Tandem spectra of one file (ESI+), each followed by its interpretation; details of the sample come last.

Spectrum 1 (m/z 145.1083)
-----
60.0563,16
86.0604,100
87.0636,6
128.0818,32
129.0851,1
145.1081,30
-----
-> Ion formula C5H13N4O+; adduct and structure open. (p = 1.00). Elutes at 2.7 min.
Fragment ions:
- 86.0604 C4H8NO+ (loss of CH5N3)
- 128.0818 C5H10N3O+ (loss of NH3)
- 145.1081 precursor

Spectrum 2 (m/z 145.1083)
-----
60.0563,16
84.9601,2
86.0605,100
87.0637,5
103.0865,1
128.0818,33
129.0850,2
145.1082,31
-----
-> Ion formula C5H13N4O+; adduct and structure open. (p = 1.00). Elutes at 2.7 min.
Fragment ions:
- 86.0605 C4H8NO+ (loss of CH5N3)
- 128.0818 C5H10N3O+ (loss of NH3)
- 145.1082 precursor

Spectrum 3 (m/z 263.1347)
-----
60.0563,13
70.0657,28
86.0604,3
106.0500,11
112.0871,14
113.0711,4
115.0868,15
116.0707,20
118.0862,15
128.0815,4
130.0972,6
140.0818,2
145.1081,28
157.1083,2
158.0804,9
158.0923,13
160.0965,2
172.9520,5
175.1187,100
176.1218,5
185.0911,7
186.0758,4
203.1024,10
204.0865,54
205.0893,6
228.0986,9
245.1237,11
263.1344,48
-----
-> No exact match. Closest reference: a known compound, CCC(=O)NC(CCCN=C(N)N)C(=O)O ([M+H]+ 231.1452), shifted by +31.9898 (+O2). That gives C9H18N4O5 ([M+H]+). Treat the relationship as a lead only. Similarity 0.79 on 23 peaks. Elutes at 2.7 min.
Fragment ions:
- 70.0657 C4H8N+ (loss of C5H11N3O5)
- 86.0604 C4H8NO+ (loss of C5H11N3O4)
- 106.0500 C3H8NO3+ (loss of C6H11N3O2)
- 112.0871 C5H10N3+ (loss of C4H9NO5)
- 113.0711 C5H9N2O+ (loss of C4H10N2O4)
- 115.0868 C5H11N2O+ (loss of C4H8N2O4)
- 116.0707 C5H10NO2+ (loss of C4H9N3O3)
- 130.0972 C5H12N3O+ (loss of C4H7NO4)
- 157.1083 C6H13N4O+ (loss of C3H6O4)
- 158.0923 C6H12N3O2+ (loss of C3H7NO3)
- 175.1187 C6H15N4O2+ (loss of C3H4O3)
- 186.0758 C8H12NO4+ (loss of CH7N3O)
- 203.1024 C8H15N2O4+ (loss of CH4N2O)
- 204.0865 C8H14NO5+ (loss of CH5N3)
- 228.0986 C9H14N3O4+ (loss of H2O + NH3)
- 263.1344 precursor

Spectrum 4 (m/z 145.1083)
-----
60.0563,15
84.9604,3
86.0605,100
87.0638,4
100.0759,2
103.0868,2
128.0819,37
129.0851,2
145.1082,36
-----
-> Ion formula C5H13N4O+; adduct and structure open. (p = 1.00). Elutes at 2.7 min.
Fragment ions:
- 86.0605 C4H8NO+ (loss of CH5N3)
- 128.0819 C5H10N3O+ (loss of NH3)
- 145.1082 precursor

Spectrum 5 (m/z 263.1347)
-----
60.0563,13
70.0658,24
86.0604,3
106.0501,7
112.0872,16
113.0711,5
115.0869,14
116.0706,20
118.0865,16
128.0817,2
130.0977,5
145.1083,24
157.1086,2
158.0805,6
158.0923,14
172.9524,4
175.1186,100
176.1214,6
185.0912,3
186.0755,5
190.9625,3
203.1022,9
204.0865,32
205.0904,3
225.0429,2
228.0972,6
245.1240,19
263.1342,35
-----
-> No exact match. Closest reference: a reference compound, CCC(=O)NC(CCCN=C(N)N)C(=O)O ([M+H]+ 231.1452), shifted by +31.9898 (+O2). Ion C9H19N4O5+, neutral C9H18N4O5. Treat the relationship as a lead only. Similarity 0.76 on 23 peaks. Elutes at 2.8 min.
Fragment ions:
- 70.0658 C4H8N+ (loss of C5H11N3O5)
- 86.0604 C4H8NO+ (loss of C5H11N3O4)
- 106.0501 C3H8NO3+ (loss of C6H11N3O2)
- 112.0872 C5H10N3+ (loss of C4H9NO5)
- 113.0711 C5H9N2O+ (loss of C4H10N2O4)
- 115.0869 C5H11N2O+ (loss of C4H8N2O4)
- 116.0706 C5H10NO2+ (loss of C4H9N3O3)
- 130.0977 C5H12N3O+ (loss of C4H7NO4)
- 157.1086 C6H13N4O+ (loss of C3H6O4)
- 158.0923 C6H12N3O2+ (loss of C3H7NO3)
- 175.1186 C6H15N4O2+ (loss of C3H4O3)
- 203.1022 C8H15N2O4+ (loss of CH4N2O)
- 204.0865 C8H14NO5+ (loss of CH5N3)
- 245.1240 C9H17N4O4+ (loss of H2O)
- 263.1342 precursor

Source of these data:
Mass spectrometer: Q Exactive
Preparation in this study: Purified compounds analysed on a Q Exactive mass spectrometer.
Run type: standard
Method: Q Exactive
Data set: Theonella swinhoei standards
